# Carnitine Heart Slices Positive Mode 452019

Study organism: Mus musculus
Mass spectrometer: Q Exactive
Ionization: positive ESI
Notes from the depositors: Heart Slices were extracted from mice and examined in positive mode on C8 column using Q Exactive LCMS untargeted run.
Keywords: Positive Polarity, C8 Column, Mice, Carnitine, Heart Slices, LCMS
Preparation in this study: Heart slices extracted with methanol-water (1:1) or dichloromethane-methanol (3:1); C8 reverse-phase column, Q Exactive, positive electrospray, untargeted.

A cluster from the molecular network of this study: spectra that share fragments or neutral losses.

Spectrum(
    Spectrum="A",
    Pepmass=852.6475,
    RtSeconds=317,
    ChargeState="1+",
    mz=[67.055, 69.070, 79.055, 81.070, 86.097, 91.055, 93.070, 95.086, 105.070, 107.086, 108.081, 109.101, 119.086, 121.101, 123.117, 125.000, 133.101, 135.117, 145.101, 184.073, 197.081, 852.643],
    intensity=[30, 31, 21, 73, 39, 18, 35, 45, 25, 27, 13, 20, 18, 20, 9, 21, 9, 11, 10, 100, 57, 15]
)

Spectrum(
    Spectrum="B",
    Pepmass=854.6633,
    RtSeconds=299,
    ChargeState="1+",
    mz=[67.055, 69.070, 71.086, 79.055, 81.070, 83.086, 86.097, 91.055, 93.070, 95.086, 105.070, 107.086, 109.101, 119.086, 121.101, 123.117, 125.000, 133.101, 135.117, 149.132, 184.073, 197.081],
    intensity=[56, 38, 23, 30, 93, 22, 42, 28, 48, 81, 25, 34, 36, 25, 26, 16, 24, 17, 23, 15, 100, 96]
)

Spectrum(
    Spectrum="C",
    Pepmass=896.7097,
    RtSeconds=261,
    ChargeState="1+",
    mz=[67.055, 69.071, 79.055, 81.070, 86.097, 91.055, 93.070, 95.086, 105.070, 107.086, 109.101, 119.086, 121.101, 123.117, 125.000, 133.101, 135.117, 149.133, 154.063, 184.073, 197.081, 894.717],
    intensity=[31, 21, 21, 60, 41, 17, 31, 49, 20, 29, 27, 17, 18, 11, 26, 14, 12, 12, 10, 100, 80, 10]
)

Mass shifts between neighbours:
C = B +C3H6 (42.046)
C = A +C3H8 (44.062)

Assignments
C: [M+H]+ of PC 44:3, C52H98NO8P (rule-based lipid annotation). Sum composition; the individual chains are not resolved.
B: Formula only (level 4): ion C49H93NO8P+; adduct uncertain.
A: Precursor ion composition C49H91NO8P+; no structure assigned.
